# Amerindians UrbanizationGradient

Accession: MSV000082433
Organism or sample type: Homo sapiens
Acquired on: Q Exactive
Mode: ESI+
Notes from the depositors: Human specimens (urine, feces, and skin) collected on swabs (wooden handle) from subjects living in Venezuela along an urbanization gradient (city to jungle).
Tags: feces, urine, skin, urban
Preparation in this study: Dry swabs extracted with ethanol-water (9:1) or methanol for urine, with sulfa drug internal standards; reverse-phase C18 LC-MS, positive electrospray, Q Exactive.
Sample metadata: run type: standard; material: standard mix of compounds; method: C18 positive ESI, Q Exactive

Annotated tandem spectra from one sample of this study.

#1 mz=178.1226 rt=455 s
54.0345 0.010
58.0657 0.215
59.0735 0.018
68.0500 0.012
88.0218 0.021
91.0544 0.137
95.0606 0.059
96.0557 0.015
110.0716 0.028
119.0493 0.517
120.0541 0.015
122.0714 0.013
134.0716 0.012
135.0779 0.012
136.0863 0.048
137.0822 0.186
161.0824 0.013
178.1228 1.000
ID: The ion is C11H16NO+. Estimated probability 1.00.
Assigned peaks: 178.1228 precursor; 119.0493 C8H7O+ loss of C3H9N; 91.0544 C7H7+ loss of C4H9NO; 58.0657 C3H8N+
Possible structures for C11H16NO [M]+ (probability): 45% trimethyl(phenacyl)azanium, C[N+](C)(C)CC(=O)c1ccccc1; 7% (4-formylphenyl)methyl-trimethylazanium, C[N+](C)(C)Cc1ccc(C=O)cc1; 4% trimethyl-(2-oxo-1-phenylethyl)azanium, C[N+](C)(C)C(C=O)c1ccccc1; 44% other

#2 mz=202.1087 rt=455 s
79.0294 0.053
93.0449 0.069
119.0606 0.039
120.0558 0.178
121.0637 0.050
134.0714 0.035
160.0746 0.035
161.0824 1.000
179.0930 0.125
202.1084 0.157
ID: The ion is C10H12N5+. Estimated probability 1.00.
Assigned peaks: 202.1084 precursor; 161.0824 C8H9N4+ loss of C2H3N; 120.0558 C6H6N3+ loss of C4H6N2; 93.0449 C5H5N2+; 79.0294 C4H3N2+

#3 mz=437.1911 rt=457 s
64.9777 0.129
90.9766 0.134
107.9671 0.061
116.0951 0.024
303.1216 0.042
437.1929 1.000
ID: No annotation.

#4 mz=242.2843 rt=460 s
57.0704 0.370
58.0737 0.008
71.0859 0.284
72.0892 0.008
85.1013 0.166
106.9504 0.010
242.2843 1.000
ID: The ion is C16H36N+. Likely class: Organonitrogen compounds. Estimated probability 1.00.
Assigned peaks: 242.2843 precursor; 85.1013 C6H13+; 71.0859 C5H11+; 57.0704 C4H9+

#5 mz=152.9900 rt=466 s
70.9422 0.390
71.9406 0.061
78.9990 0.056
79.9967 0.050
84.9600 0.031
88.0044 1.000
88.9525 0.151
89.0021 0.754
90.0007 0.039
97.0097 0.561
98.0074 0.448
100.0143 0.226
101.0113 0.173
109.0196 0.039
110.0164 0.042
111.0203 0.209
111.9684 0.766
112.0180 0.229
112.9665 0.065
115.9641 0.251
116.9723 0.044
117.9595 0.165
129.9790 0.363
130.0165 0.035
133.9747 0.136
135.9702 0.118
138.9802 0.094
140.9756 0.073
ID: No confident match or formula.

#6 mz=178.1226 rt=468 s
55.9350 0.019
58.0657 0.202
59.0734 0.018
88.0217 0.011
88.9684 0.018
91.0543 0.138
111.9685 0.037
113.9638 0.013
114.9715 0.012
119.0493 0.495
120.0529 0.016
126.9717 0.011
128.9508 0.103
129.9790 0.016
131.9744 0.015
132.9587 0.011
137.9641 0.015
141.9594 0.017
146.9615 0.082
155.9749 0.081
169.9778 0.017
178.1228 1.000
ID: The ion is C11H16NO+. Estimated probability 1.00.
Assigned peaks: 178.1228 precursor; 119.0493 C8H7O+ loss of C3H9N; 91.0543 C7H7+ loss of C4H9NO; 58.0657 C3H8N+
Possible structures for C11H16NO [M]+ (probability): 28% (2-formylphenyl)methyl-trimethylazanium, C[N+](C)(C)Cc1ccccc1C=O; 17% trimethyl(phenacyl)azanium, C[N+](C)(C)CC(=O)c1ccccc1; 11% (3-formylphenyl)methyl-trimethylazanium, C[N+](C)(C)Cc1cccc(C=O)c1; 7% (4-formylphenyl)methyl-trimethylazanium, C[N+](C)(C)Cc1ccc(C=O)cc1; 37% other

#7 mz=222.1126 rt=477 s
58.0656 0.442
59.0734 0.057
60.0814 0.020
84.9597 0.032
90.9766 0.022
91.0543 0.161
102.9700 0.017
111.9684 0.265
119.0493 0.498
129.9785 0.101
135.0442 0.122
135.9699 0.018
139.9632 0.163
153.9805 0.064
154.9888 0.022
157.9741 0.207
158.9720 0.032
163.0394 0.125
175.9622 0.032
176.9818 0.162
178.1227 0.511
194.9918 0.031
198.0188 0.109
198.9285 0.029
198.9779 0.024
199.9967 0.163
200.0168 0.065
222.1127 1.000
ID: The ion is C12H16NO3+. Estimated probability 1.00.
Assigned peaks: 222.1127 precursor; 178.1227 C11H16NO+ loss of CO2; 163.0394 C9H7O3+ loss of C3H9N; 135.0442 C8H7O2+ loss of C4H9NO; 119.0493 C8H7O+; 91.0543 C7H7+; 58.0656 C3H8N+
Possible structures for C12H16NO3 [M]+ (probability): 10% C[N+](C)(C)CC(=O)c1ccc(C(=O)O)cc1 (in silico); 10% C[N+](C)(C)C(C(=O)O)C(=O)c1ccccc1 (in silico); 80% other

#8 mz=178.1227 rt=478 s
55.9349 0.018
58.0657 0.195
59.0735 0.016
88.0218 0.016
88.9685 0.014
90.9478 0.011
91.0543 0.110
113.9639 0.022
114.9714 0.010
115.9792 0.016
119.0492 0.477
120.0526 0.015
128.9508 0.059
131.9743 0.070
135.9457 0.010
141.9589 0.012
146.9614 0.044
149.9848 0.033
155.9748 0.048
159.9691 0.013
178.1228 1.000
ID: The ion is C11H16NO+. Possibly formed in the source. Estimated probability 0.99.
Assigned peaks: 178.1228 precursor; 119.0492 C8H7O+ loss of C3H9N; 91.0543 C7H7+ loss of C4H9NO; 58.0657 C3H8N+
